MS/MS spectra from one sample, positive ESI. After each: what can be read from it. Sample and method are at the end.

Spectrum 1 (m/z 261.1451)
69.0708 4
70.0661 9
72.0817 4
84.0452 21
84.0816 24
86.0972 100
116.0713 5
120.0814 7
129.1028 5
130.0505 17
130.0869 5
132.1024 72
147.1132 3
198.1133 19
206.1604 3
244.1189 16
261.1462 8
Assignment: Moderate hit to gamma-Glutamylleucine, CC(C)CC(N=C(O)CCC(N)C(=O)O)C(=O)O; C11H20N2O5 as [M+H]+. The formula is firmer than the structure. Class: Carboxylic acids and derivatives. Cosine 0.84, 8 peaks. tR 9.1 min.
Assigned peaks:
  84.0452 C4H6NO+
  86.0972 C5H12N+
  130.0505 C5H8NO3+
  132.1024 C6H14NO2+
  198.1133 C10H16NO3+ (CH5NO2 lost)
  244.1189 C11H18NO5+ (NH3 lost)
  261.1462 C11H21N2O5+ precursor

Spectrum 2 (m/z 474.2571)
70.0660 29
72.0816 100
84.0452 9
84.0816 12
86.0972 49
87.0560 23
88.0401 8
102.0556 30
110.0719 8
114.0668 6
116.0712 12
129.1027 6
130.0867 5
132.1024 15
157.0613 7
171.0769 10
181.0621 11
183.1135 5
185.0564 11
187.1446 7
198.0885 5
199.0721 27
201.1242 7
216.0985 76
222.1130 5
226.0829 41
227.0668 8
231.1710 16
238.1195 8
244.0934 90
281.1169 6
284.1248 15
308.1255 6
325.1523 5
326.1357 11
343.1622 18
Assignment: Ion C20H36N5O8+, likely [M+H]+ of C20H35N5O8; structure open. Estimated probability 1.00. tR 9.1 min.
Assigned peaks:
  70.0660 C4H8N+
  72.0816 C4H10N+
  84.0452 C4H6NO+
  84.0816 C5H10N+
  86.0972 C5H12N+
  87.0560 C3H7N2O+
  88.0401 C3H6NO2+
  102.0556 C4H8NO2+
  110.0719 C5H8N3+
  114.0668 C4H8N3O+
  116.0712 C5H10NO2+
  129.1027 C6H13N2O+
  130.0867 C6H12NO2+
  132.1024 C6H14NO2+
  157.0613 C6H9N2O3+
  171.0769 C7H11N2O3+
  181.0621 C8H9N2O3+
  183.1135 C9H15N2O2+
  185.0564 C7H9N2O4+
  187.1446 C9H19N2O2+
  198.0885 C8H12N3O3+
  199.0721 C8H11N2O4+
  201.1242 C9H17N2O3+
  216.0985 C8H14N3O4+
  222.1130 C12H16NO3+
  226.0829 C9H12N3O4+
  227.0668 C9H11N2O5+
  231.1710 C11H23N2O3+
  238.1195 C11H16N3O3+
  244.0934 C9H14N3O5+
  284.1248 C12H18N3O5+
  325.1523 C14H21N4O5+
  326.1357 C14H20N3O6+
  343.1622 C14H23N4O6+

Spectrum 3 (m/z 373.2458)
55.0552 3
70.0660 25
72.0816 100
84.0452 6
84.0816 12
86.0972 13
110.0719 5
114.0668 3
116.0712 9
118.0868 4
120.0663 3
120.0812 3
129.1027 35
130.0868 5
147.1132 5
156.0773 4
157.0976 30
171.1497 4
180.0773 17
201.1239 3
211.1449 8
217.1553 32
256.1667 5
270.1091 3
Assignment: Ion C17H33N4O5+, likely [M+H]+ of C17H32N4O5; structure open. Estimated probability 0.95. tR 9.2 min.
Assigned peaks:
  70.0660 C4H8N+
  72.0816 C4H10N+
  84.0452 C4H6NO+
  84.0816 C5H10N+
  86.0972 C5H12N+
  110.0719 C5H8N3+
  116.0712 C5H10NO2+
  129.1027 C6H13N2O+
  130.0868 C6H12NO2+
  147.1132 C6H15N2O2+
  157.0976 C7H13N2O2+
  180.0773 C8H10N3O2+
  211.1449 C11H19N2O2+
  217.1553 C10H21N2O3+
  256.1667 C12H22N3O3+

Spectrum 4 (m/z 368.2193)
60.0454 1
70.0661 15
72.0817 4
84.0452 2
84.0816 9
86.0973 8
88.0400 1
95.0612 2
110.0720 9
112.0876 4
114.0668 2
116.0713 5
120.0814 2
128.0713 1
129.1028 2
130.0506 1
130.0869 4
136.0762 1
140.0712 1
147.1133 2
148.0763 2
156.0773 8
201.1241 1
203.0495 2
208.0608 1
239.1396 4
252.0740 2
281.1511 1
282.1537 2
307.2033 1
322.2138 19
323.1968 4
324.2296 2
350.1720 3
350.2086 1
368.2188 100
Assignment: Ion formula probably C18H30N3O5+. Estimated probability 0.51. tR 9.2 min.
Assigned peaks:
  60.0454 C2H6NO+
  70.0661 C4H8N+
  72.0817 C4H10N+
  84.0452 C4H6NO+
  84.0816 C5H10N+
  86.0973 C5H12N+
  88.0400 C3H6NO2+
  95.0612 C5H7N2+
  110.0720 C5H8N3+
  112.0876 C5H10N3+
  114.0668 C4H8N3O+
  116.0713 C5H10NO2+
  120.0814 C8H10N+
  128.0713 C6H10NO2+
  129.1028 C6H13N2O+
  130.0506 C5H8NO3+
  130.0869 C6H12NO2+
  136.0762 C8H10NO+
  140.0712 C7H10NO2+
  147.1133 C6H15N2O2+
  148.0763 C9H10NO+
  156.0773 C6H10N3O2+
  201.1241 C9H17N2O3+
  208.0608 C10H10NO4+
  239.1396 C12H19N2O3+
  281.1511 C14H21N2O4+ (C4H9NO lost)
  307.2033 C17H27N2O3+ (CH3NO2 lost)
  322.2138 C17H28N3O3+ (CH2O2 lost)
  323.1968 C17H27N2O4+ (CH3NO lost)
  324.2296 C17H30N3O3+ (CO2 lost)
  350.2086 C18H28N3O4+ (H2O lost)
  368.2188 C18H30N3O5+ precursor

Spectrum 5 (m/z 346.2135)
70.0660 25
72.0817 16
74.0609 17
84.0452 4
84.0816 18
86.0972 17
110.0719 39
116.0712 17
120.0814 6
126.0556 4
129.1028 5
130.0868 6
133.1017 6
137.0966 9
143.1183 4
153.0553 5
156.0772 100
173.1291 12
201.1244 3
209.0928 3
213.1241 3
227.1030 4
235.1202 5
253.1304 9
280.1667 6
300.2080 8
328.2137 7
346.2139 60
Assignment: Ion C19H28N3O3+, likely [M+H]+ of C19H27N3O3; structure open. Likely class: Carboxylic acids and derivatives. Estimated probability 0.76. tR 9.2 min.
Assigned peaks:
  70.0660 C4H8N+
  72.0817 C4H10N+
  74.0609 C3H8NO+
  84.0452 C4H6NO+
  84.0816 C5H10N+
  86.0972 C5H12N+
  110.0719 C5H8N3+
  116.0712 C5H10NO2+
  120.0814 C8H10N+
  129.1028 C6H13N2O+
  130.0868 C6H12NO2+
  133.1017 C10H13+
  137.0966 C9H13O+
  143.1183 C7H15N2O+
  153.0553 C8H9O3+
  156.0772 C6H10N3O2+
  173.1291 C8H17N2O2+
  280.1667 C14H22N3O3+ (C5H6 lost)
  300.2080 C18H26N3O+ (CH2O2 lost)
  346.2139 C19H28N3O3+ precursor

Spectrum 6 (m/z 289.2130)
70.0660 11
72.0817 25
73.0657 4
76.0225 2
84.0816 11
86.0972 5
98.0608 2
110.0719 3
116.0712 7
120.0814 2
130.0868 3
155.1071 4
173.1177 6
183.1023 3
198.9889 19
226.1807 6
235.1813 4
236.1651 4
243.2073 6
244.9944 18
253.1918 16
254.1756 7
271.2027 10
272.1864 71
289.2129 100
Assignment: Composition C14H29N2O4+; not identified further. Estimated probability 1.00. tR 9.2 min.
Assigned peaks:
  70.0660 C4H8N+
  72.0817 C4H10N+
  73.0657 C4H9O+
  84.0816 C5H10N+
  86.0972 C5H12N+
  116.0712 C5H10NO2+
  155.1071 C9H15O2+
  173.1177 C9H17O3+
  226.1807 C13H24NO2+ (CH5NO2 lost)
  235.1813 C14H23N2O+ (3 H2O lost)
  236.1651 C14H22NO2+ (2 H2O + NH3 lost)
  243.2073 C13H27N2O2+ (CH2O2 lost)
  253.1918 C14H25N2O2+ (2 H2O lost)
  254.1756 C14H24NO3+ (H2O + NH3 lost)
  271.2027 C14H27N2O3+ (H2O lost)
  272.1864 C14H26NO4+ (NH3 lost)
  289.2129 C14H29N2O4+ precursor

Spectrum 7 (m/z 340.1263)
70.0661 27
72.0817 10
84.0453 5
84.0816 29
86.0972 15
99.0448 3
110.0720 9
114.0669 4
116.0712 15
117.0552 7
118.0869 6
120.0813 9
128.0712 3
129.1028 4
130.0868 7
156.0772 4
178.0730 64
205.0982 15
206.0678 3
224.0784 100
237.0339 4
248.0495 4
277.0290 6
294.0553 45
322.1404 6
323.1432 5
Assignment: Ion C13H18N5O6+, likely [M+H]+ of C13H17N5O6; structure open. Likely class: Purine nucleosides. Estimated probability 0.94. tR 9.2 min.
Assigned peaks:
  70.0661 C4H8N+
  72.0817 C4H10N+
  84.0453 C4H6NO+
  84.0816 C5H10N+
  86.0972 C5H12N+
  110.0720 C5H8N3+
  114.0669 C4H8N3O+
  116.0712 C5H10NO2+
  117.0552 C5H9O3+
  118.0869 C5H12NO2+
  120.0813 C8H10N+
  130.0868 C6H12NO2+
  156.0772 C6H10N3O2+
  178.0730 C7H8N5O+
  205.0982 C11H13N2O2+
  224.0784 C8H10N5O3+
Possible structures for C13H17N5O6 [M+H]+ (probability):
  CC(Nc1nc2c(ncn2C2CC(O)C(CO)O2)c(=O)[nH]1)C(=O)O (0.34)
  not listed (0.66)

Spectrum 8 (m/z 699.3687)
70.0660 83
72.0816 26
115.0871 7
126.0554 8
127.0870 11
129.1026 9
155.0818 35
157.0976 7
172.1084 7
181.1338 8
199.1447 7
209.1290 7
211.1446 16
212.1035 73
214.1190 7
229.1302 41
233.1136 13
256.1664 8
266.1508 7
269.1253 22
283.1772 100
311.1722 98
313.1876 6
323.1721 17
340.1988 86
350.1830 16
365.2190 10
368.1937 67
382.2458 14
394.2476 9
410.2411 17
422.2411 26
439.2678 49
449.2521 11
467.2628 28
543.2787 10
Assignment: Ion C30H51N8O11+, likely [M+H]+ of C30H50N8O11; structure open. Estimated probability 0.94. tR 9.2 min.
Assigned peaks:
  70.0660 C4H8N+
  72.0816 C4H10N+
  115.0871 C5H11N2O+
  126.0554 C6H8NO2+
  127.0870 C6H11N2O+
  129.1026 C6H13N2O+
  155.0818 C7H11N2O2+
  157.0976 C7H13N2O2+
  172.1084 C7H14N3O2+
  181.1338 C10H17N2O+
  199.1447 C10H19N2O2+
  209.1290 C11H17N2O2+
  211.1446 C11H19N2O2+
  212.1035 C9H14N3O3+
  214.1190 C9H16N3O3+
  229.1302 C9H17N4O3+
  233.1136 C9H17N2O5+
  256.1664 C12H22N3O3+
  266.1508 C13H20N3O3+
  394.2476 C19H32N5O4+
  543.2787 C23H39N6O9+

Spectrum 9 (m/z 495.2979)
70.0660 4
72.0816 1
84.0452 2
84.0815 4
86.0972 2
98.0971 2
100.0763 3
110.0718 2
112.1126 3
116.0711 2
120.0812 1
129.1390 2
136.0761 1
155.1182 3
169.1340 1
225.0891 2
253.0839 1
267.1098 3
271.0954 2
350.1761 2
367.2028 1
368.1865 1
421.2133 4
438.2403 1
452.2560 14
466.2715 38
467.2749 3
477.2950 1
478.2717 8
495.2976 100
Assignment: Ion C28H39N4O4+, likely [M+H]+ of C28H38N4O4; structure open. Estimated probability 0.94. tR 9.2 min.
Assigned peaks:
  70.0660 C4H8N+
  84.0452 C4H6NO+
  84.0815 C5H10N+
  86.0972 C5H12N+
  98.0971 C6H12N+
  100.0763 C5H10NO+
  110.0718 C5H8N3+
  112.1126 C7H14N+
  116.0711 C5H10NO2+
  129.1390 C7H17N2+
  155.1182 C8H15N2O+
  225.0891 C10H13N2O4+
  267.1098 C11H15N4O4+
  350.1761 C22H24NO3+
  421.2133 C25H29N2O4+ (C3H10N2 lost)
  452.2560 C26H34N3O4+ (C2H5N lost)
  466.2715 C27H36N3O4+ (CH3N lost)
  478.2717 C28H36N3O4+ (NH3 lost)
  495.2976 C28H39N4O4+ precursor
Possible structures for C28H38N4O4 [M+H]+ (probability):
  O=C1CC2NCCCNCCCCN(CCCN1)C(=O)CCc1ccc(O)c(c1)Oc1ccc2cc1 (in silico) (0.11)
  O=C1CC(c2ccc(O)cc2)NCCCNCCCCN(C(=O)C=Cc2ccc(O)cc2)CCCN1 (0.04)
  O=C1CC2NCCCNCCCCN(CCCN1)C(=O)C(Cc1ccc(O)cc1)c1cc2ccc1O (in silico) (0.03)
  not listed (0.82)

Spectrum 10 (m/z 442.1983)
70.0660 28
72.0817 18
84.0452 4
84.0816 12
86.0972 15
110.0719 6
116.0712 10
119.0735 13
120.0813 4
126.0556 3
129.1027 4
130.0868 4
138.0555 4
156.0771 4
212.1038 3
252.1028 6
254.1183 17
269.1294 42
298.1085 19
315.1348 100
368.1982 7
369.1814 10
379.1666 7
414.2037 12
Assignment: Ion C23H28N3O6+, likely [M+H]+ of C23H27N3O6; structure open. Likely class: Carboxylic acids and derivatives. Estimated probability 0.98. tR 9.2 min.
Assigned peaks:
  70.0660 C4H8N+
  72.0817 C4H10N+
  84.0816 C5H10N+
  86.0972 C5H12N+
  110.0719 C5H8N3+
  116.0712 C5H10NO2+
  119.0735 C8H9N+•
  138.0555 C7H8NO2+
  156.0771 C6H10N3O2+
  252.1028 C16H14NO2+
  254.1183 C16H16NO2+
  269.1294 C16H17N2O2+
  298.1085 C17H16NO4+
  315.1348 C17H19N2O4+
  368.1982 C21H26N3O3+ (C2H2O3 lost)
  369.1814 C21H25N2O4+ (C2H3NO2 lost)
  379.1666 C22H23N2O4+ (CH5NO2 lost)
  414.2037 C22H28N3O5+ (CO lost)
Possible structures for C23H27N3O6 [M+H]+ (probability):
  CC(C)C1NC(=O)C(N)Cc2ccc(O)c(c2)Oc2ccc(cc2)CC(C(=O)O)NC1=O (in silico) (0.17)
  CCCC1NC(=O)C(N)Cc2ccc(O)c(c2)Oc2ccc(cc2)CC(C(=O)O)NC1=O (in silico) (0.03)
  not listed (0.80)

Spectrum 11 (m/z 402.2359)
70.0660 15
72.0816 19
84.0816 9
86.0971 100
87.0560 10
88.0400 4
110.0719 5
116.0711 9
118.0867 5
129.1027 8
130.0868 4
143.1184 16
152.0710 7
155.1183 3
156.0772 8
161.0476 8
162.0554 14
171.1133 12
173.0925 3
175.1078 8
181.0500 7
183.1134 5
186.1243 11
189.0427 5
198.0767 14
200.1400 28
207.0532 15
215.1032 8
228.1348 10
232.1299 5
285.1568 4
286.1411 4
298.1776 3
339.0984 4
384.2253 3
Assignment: Ion C17H32N5O6+, likely [M+H]+ of C17H31N5O6; structure open. Likely class: Polypeptides. Estimated probability 0.91. tR 9.2 min.
Assigned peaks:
  70.0660 C4H8N+
  72.0816 C4H10N+
  84.0816 C5H10N+
  86.0971 C5H12N+
  87.0560 C3H7N2O+
  110.0719 C5H8N3+
  116.0711 C5H10NO2+
  118.0867 C5H12NO2+
  129.1027 C6H13N2O+
  143.1184 C7H15N2O+
  152.0710 C8H10NO2+
  156.0772 C6H10N3O2+
  162.0554 C9H8NO2+
  171.1133 C8H15N2O2+
  175.1078 C7H15N2O3+
  181.0500 C9H9O4+
  183.1134 C9H15N2O2+
  186.1243 C8H16N3O2+
  198.0767 C9H12NO4+
  200.1400 C9H18N3O2+
  207.0532 C8H7N4O3+
  215.1032 C9H15N2O4+
  228.1348 C10H18N3O3+
  232.1299 C9H18N3O4+

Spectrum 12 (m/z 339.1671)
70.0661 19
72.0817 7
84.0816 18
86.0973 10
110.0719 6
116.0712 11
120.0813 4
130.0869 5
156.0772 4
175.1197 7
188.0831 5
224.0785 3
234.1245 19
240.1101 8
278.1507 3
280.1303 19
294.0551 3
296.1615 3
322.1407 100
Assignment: Composition C15H23N4O5+; not identified further. Likely class: Carboxylic acids and derivatives. Estimated probability 0.99. tR 9.2 min.
Assigned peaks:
  70.0661 C4H8N+
  72.0817 C4H10N+
  84.0816 C5H10N+
  86.0973 C5H12N+
  110.0719 C5H8N3+
  116.0712 C5H10NO2+
  130.0869 C6H12NO2+
  175.1197 C6H15N4O2+
  188.0831 C10H10N3O+
  234.1245 C12H16N3O2+
  280.1303 C13H18N3O4+ (C2H5NO lost)
  322.1407 C15H20N3O5+ (NH3 lost)

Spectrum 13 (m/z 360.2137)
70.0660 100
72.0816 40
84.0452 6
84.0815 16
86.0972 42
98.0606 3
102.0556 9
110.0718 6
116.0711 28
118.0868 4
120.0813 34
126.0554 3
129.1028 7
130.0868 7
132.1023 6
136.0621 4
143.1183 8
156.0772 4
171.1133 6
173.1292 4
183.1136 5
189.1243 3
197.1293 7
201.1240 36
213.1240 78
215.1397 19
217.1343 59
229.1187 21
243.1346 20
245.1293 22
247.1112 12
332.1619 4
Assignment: Ion C16H30N3O6+, likely [M+H]+ of C16H29N3O6; structure open. Estimated probability 0.98. tR 9.2 min.
Assigned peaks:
  70.0660 C4H8N+
  72.0816 C4H10N+
  84.0452 C4H6NO+
  84.0815 C5H10N+
  86.0972 C5H12N+
  102.0556 C4H8NO2+
  110.0718 C5H8N3+
  116.0711 C5H10NO2+
  120.0813 C8H10N+
  129.1028 C6H13N2O+
  130.0868 C6H12NO2+
  132.1023 C6H14NO2+
  143.1183 C7H15N2O+
  156.0772 C6H10N3O2+
  171.1133 C8H15N2O2+
  183.1136 C9H15N2O2+
  197.1293 C10H17N2O2+
  201.1240 C9H17N2O3+
  213.1240 C10H17N2O3+
  215.1397 C10H19N2O3+
  217.1343 C13H17N2O+
  229.1187 C10H17N2O4+
  243.1346 C11H19N2O4+
  245.1293 C14H17N2O2+

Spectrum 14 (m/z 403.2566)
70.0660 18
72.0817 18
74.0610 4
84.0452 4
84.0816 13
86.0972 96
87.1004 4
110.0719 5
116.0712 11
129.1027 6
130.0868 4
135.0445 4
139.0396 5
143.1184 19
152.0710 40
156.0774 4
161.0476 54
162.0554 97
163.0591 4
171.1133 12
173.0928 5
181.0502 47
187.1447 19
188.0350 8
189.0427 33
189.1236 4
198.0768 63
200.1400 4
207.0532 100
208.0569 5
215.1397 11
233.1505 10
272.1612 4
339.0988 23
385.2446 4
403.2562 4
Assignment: Ion C18H35N4O6+, likely [M+H]+ of C18H34N4O6; structure open. Estimated probability 0.96. tR 9.3 min.
Assigned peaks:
  70.0660 C4H8N+
  72.0817 C4H10N+
  84.0816 C5H10N+
  86.0972 C5H12N+
  110.0719 C5H8N3+
  116.0712 C5H10NO2+
  129.1027 C6H13N2O+
  130.0868 C6H12NO2+
  139.0396 C7H7O3+
  143.1184 C7H15N2O+
  152.0710 C8H10NO2+
  156.0774 C6H10N3O2+
  161.0476 C9H7NO2+•
  162.0554 C9H8NO2+
  171.1133 C8H15N2O2+
  173.0928 C7H13N2O3+
  181.0502 C9H9O4+
  187.1447 C9H19N2O2+
  188.0350 C10H6NO3+
  189.0427 C10H7NO3+•
  189.1236 C8H17N2O3+
  198.0768 C9H12NO4+
  207.0532 C8H7N4O3+
  215.1397 C10H19N2O3+
  233.1505 C10H21N2O4+
  272.1612 C12H22N3O4+
  403.2562 C18H35N4O6+ precursor

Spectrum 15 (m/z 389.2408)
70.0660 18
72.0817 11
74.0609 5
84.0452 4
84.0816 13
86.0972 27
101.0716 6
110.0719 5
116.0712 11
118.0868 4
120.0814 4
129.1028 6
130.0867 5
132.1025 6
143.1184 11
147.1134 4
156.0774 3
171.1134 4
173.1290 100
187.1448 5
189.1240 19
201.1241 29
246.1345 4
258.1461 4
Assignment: Ion C17H33N4O6+, likely [M+H]+ of C17H32N4O6; structure open. Estimated probability 0.97. tR 9.3 min.
Assigned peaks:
  70.0660 C4H8N+
  72.0817 C4H10N+
  74.0609 C3H8NO+
  84.0452 C4H6NO+
  84.0816 C5H10N+
  86.0972 C5H12N+
  101.0716 C4H9N2O+
  110.0719 C5H8N3+
  116.0712 C5H10NO2+
  118.0868 C5H12NO2+
  129.1028 C6H13N2O+
  130.0867 C6H12NO2+
  132.1025 C6H14NO2+
  143.1184 C7H15N2O+
  173.1290 C8H17N2O2+
  187.1448 C9H19N2O2+
  189.1240 C8H17N2O3+
  201.1241 C9H17N2O3+
  258.1461 C11H20N3O4+

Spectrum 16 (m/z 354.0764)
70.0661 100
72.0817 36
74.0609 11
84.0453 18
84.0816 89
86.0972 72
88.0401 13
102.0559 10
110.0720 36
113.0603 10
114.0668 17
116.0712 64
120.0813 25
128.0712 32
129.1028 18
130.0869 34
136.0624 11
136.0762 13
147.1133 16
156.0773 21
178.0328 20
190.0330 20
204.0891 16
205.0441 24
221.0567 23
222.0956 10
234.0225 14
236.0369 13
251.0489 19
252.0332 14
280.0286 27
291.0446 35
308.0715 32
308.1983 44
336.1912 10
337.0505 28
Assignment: Ion formula probably C14H16N3O6S+. Estimated probability 0.57. tR 9.3 min.
Assigned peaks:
  70.0661 C4H8N+
  72.0817 C4H10N+
  74.0609 C3H8NO+
  84.0453 C4H6NO+
  84.0816 C5H10N+
  88.0401 C3H6NO2+
  102.0559 C4H8NO2+
  110.0720 C5H8N3+
  113.0603 C6H9O2+
  114.0668 C4H8N3O+
  116.0712 C5H10NO2+
  120.0813 C8H10N+
  128.0712 C6H10NO2+
  130.0869 C6H12NO2+
  136.0762 C8H10NO+
  156.0773 C6H10N3O2+
  178.0328 C9H8NOS+
  190.0330 C10H8NOS+
  205.0441 C10H9N2OS+
  221.0567 C10H9N2O4+
  222.0956 C12H16NOS+
  234.0225 C11H8NO3S+
  251.0489 C11H11N2O3S+
  252.0332 C11H10NO4S+
  280.0286 C12H10NO5S+ (C2H6N2O lost)
  291.0446 C13H11N2O4S+ (CH5NO2 lost)
  308.0715 C13H14N3O4S+ (CH2O2 lost)
  337.0505 C14H13N2O6S+ (NH3 lost)

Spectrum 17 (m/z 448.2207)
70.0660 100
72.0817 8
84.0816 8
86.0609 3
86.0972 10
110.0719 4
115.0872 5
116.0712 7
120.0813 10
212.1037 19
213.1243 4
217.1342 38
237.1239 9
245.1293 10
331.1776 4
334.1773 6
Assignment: Ion C21H30N5O6+, likely [M+H]+ of C21H29N5O6; structure open. Likely class: Polypeptides. Estimated probability 0.93. tR 9.3 min.
Assigned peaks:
  70.0660 C4H8N+
  72.0817 C4H10N+
  84.0816 C5H10N+
  86.0972 C5H12N+
  110.0719 C5H8N3+
  115.0872 C5H11N2O+
  116.0712 C5H10NO2+
  120.0813 C8H10N+
  212.1037 C9H14N3O3+
  217.1342 C13H17N2O+
  237.1239 C12H17N2O3+
  245.1293 C14H17N2O2+
  334.1773 C17H24N3O4+
Possible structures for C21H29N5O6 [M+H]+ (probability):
  CC(NC(=O)C(Cc1ccccc1)NC(=O)C1CCCN1C(=O)C(N)CC(N)=O)C(=O)O (in silico) (0.14)
  not listed (0.86)

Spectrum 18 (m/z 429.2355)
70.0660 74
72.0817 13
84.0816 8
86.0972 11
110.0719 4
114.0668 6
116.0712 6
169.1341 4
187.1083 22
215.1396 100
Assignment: Ion C19H33N4O7+, likely [M+H]+ of C19H32N4O7; structure open. Likely class: Polypeptides. Estimated probability 1.00. tR 9.3 min.
Assigned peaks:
  70.0660 C4H8N+
  72.0817 C4H10N+
  84.0816 C5H10N+
  86.0972 C5H12N+
  114.0668 C4H8N3O+
  116.0712 C5H10NO2+
  169.1341 C9H17N2O+
  187.1083 C8H15N2O3+
  215.1396 C10H19N2O3+

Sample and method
Source given for the study: C57BL/6
Instrument: Q-Exactive
Study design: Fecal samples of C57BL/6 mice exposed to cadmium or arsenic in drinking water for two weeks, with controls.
Method: nanoLC Q-Exactive positive DDA
Project: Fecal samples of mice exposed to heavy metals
